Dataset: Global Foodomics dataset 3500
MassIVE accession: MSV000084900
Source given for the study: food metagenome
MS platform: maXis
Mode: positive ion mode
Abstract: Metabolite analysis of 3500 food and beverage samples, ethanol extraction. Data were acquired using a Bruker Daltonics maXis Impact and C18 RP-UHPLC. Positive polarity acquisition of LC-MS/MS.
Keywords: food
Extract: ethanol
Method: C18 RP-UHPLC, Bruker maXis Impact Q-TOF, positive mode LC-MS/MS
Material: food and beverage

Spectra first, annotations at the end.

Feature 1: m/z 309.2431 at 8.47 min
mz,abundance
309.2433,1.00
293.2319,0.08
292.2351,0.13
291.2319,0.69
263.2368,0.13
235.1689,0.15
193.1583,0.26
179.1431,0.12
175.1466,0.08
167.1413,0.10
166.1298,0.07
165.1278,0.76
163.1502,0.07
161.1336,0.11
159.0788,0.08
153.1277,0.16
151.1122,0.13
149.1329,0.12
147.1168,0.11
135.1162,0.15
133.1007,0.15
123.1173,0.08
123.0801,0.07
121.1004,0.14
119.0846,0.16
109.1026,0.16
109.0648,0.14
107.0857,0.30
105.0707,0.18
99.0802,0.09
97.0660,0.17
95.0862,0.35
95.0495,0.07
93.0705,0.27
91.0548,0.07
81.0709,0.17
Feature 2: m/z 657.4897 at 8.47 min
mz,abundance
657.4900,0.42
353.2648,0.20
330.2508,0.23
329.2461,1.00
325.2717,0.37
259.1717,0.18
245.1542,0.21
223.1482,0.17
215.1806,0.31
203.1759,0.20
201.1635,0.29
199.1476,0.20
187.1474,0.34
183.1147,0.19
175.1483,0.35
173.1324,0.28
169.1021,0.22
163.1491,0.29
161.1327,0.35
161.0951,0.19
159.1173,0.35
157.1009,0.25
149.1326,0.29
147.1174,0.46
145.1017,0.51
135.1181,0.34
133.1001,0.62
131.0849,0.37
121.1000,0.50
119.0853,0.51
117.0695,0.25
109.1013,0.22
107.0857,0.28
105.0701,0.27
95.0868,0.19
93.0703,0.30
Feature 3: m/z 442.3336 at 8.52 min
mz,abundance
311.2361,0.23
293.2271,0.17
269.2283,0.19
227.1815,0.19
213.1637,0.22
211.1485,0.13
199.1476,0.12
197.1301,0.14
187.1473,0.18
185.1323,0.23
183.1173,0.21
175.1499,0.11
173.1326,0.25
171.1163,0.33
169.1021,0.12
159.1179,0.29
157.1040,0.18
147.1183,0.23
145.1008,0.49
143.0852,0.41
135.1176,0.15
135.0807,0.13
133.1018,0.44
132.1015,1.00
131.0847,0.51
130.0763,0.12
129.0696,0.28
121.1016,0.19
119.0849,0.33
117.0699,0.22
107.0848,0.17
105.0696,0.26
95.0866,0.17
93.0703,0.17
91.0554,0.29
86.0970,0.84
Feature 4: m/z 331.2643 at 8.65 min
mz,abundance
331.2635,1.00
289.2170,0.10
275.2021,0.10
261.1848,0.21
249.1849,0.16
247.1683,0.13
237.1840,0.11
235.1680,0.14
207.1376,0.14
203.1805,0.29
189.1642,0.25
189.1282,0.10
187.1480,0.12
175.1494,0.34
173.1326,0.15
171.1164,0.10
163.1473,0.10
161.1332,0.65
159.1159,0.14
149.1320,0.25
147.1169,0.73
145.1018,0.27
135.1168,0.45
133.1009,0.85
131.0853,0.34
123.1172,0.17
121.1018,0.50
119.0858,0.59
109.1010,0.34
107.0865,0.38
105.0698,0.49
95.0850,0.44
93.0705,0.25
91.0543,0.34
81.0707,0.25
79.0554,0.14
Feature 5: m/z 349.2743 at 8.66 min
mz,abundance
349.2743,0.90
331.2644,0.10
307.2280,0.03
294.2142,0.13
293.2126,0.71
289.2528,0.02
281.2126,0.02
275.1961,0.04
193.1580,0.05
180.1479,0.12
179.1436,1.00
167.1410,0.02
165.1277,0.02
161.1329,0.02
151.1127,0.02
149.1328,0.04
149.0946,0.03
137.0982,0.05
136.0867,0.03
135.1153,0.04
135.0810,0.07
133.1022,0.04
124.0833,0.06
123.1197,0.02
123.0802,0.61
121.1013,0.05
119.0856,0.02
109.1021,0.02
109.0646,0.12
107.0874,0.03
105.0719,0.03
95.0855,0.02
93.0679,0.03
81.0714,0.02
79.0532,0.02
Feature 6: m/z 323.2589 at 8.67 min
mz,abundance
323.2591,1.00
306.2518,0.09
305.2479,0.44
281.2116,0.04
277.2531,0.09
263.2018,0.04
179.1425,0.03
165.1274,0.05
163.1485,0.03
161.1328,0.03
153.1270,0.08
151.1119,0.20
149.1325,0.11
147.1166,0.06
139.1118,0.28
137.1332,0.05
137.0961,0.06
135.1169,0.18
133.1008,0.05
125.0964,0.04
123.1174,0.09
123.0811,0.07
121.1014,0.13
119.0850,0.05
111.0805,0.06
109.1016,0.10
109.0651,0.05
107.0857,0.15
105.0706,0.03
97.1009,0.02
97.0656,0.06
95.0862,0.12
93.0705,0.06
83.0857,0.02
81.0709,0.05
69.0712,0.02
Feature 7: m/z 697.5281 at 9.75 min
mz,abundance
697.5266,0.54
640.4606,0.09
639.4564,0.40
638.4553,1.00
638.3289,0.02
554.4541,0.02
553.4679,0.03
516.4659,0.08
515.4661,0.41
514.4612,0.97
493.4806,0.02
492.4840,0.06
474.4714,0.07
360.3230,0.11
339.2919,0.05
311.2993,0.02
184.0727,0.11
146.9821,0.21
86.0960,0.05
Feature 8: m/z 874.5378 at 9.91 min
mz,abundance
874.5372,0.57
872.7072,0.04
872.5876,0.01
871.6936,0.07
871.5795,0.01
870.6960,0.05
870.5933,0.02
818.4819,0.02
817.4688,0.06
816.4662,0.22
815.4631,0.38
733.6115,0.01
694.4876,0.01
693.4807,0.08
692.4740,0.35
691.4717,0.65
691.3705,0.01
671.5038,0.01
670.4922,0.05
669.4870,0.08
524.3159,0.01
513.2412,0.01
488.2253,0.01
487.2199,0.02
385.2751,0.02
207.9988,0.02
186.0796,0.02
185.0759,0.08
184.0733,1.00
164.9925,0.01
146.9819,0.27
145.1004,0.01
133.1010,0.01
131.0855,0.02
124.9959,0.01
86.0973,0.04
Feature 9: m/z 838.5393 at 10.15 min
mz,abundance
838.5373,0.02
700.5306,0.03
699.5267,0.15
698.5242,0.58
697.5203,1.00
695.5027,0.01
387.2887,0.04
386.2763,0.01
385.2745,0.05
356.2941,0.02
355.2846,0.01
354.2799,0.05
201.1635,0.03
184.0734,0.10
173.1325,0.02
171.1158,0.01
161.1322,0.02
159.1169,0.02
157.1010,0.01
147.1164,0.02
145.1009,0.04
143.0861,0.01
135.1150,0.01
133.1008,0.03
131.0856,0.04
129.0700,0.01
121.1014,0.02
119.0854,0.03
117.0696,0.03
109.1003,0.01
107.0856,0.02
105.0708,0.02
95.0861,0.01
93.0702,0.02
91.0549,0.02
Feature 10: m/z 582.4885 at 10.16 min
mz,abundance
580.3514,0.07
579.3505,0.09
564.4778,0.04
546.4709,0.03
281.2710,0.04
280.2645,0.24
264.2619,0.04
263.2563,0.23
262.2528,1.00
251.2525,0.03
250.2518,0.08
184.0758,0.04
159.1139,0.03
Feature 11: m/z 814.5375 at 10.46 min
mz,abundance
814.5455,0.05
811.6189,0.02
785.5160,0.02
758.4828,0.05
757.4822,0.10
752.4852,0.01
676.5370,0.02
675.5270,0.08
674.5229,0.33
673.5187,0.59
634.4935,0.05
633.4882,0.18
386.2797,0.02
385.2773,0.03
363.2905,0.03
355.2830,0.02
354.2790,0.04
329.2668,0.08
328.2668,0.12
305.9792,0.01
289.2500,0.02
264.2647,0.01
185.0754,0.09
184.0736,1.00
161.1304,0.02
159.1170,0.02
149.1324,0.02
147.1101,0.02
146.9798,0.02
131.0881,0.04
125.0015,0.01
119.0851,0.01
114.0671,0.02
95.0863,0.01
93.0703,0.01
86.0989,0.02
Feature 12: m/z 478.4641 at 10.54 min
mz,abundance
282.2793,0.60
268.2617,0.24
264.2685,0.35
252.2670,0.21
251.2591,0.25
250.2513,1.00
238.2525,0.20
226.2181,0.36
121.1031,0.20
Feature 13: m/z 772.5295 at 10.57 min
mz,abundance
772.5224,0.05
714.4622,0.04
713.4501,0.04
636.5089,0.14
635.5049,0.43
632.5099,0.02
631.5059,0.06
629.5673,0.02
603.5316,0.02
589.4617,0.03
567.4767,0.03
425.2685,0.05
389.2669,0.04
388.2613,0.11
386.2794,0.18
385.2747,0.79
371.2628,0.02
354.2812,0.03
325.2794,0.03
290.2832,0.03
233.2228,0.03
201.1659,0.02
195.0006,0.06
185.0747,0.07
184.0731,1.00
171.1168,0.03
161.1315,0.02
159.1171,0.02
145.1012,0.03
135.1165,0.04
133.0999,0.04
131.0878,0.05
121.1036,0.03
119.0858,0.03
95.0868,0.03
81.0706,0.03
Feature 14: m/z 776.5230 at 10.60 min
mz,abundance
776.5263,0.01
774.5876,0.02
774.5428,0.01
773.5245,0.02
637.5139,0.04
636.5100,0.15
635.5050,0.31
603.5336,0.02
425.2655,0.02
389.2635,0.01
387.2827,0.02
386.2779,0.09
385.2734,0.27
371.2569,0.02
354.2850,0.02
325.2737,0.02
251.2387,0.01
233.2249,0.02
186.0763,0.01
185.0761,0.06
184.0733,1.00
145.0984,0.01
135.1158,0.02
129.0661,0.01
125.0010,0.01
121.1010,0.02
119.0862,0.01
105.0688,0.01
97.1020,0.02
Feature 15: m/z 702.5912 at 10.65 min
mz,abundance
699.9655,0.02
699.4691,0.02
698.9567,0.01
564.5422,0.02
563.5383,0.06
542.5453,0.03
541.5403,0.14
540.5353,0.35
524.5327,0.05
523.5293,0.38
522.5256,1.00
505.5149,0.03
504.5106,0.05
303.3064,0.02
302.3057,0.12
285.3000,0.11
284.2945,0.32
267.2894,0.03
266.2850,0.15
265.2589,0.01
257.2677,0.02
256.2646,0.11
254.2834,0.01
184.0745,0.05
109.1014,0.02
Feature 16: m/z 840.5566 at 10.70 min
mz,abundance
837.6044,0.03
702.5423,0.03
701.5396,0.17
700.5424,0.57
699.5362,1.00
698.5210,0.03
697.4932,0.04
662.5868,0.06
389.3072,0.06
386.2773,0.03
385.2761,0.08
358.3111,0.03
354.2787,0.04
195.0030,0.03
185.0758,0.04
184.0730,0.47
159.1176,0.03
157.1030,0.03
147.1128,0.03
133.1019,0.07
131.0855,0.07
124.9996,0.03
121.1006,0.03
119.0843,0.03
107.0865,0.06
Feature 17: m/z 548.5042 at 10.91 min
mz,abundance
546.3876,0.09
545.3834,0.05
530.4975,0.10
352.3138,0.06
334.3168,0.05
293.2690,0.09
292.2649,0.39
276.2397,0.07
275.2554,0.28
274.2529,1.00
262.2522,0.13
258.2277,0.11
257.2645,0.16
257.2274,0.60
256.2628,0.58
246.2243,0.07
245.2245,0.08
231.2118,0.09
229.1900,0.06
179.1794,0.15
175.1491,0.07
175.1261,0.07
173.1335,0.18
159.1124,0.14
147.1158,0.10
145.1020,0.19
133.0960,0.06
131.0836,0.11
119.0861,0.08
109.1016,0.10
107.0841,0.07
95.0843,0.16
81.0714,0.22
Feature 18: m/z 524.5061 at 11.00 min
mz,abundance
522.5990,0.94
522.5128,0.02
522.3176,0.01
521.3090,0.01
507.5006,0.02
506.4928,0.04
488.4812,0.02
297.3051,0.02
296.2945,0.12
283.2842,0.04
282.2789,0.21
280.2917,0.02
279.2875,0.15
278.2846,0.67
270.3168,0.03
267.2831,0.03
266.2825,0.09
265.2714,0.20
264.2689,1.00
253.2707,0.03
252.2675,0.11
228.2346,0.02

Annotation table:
1 (309.2431): C19H33O3+; most likely C19H32O3 as [M+H]+. No structure assigned.
Ranked candidates for C19H32O3 [M+H]+: CCCCCc1cc(C)c(CCCCCCCCC(=O)O)o1 (30%); 8-(3,4-dimethyl-5-pentylfuran-2-yl)octanoic acid, CCCCCc1oc(CCCCCCCC(=O)O)c(C)c1C (3%); other (67%)
2 (657.4897): The ion is C44H65O4+. Class: Fatty Acyls.
3 (442.3336): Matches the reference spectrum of FA 22:6 amide of leucine: C28H43NO3, ion [M+H]+.
4 (331.2643): The ion is C22H35O2+.
5 (349.2743): The ion is C22H37O3+.
6 (323.2589): C20H35O3+; most likely C20H34O3 as [M+H]+. No structure assigned.
Ranked candidates for C20H34O3 [M+H]+: CCCc1oc(CCCCCCCCCCC(=O)O)c(C)c1C (47%); CC1=C(CCC(C)CCCC(C)CC(=O)O)C(C)(C)CCC1=O (4%); other (49%)
7 (697.5281): Assigned ions: 638.4553 C34H66NNaO6P+, 360.3230 C22H43NNaO+, 146.9821 C2H5NaO4P+, 86.0960 C5H12N+. C37H75N2NaO6P+; most likely C37H75N2O6P as [M+Na]+. No structure assigned. Class: Sphingolipids.
8 (874.5378): Main product ions: 815.4631 C47H69NaO8P+, 146.9819 C2H5NaO4P+, 86.0973 C5H12N+. The ion is C50H78NNaO8P+. Class: Glycerophospholipids.
9 (838.5393): The ion is C49H77NO8P+. Class: Glycerophospholipids.
10 (582.4885): Assigned ions: 280.2645 C18H34NO+, 262.2528 C18H32N+, 250.2518 C17H32N+. C38H64NO3+; most likely C38H63NO3 as [M+H]+. No structure assigned.
11 (814.5375): The ion is C47H77NO8P+. Class: Glycerophospholipids.
12 (478.4641): Level 3: Cer 31:1;O2 | C31H61NO3 | [M+H-H2O]+.
13 (772.5295): The ion is C45H75NO7P+. Class: Glycerophospholipids.
14 (776.5230): The ion is C44H75NO8P+. Class: Glycerophospholipids.
15 (702.5912): Peaks explained: 540.5353 C34H70NO3+, 522.5256 C34H68NO2+, 284.2945 C18H38NO+, 266.2850 C18H36N+. Tentative: HexCer 34:0;O2 (C40H79NO8, [M+H]+). Only the total of carbons and double bonds is known. Class: hexosylceramide.
16 (840.5566): The ion is C49H79NO8P+. Class: Glycerophospholipids.
17 (548.5042): Fragments: 292.2649 C19H34NO+, 274.2529 C19H32N+, 257.2274 C19H29+, 256.2628 C16H34NO+, 173.1335 C13H17+, 145.1020 C11H13+. C35H66NO3+; most likely C35H65NO3 as [M+H]+. No structure assigned. Class: Sphingolipids.
18 (524.5061): ceramide; Cer 33:1;O2; C33H65NO3; [M+H]+.
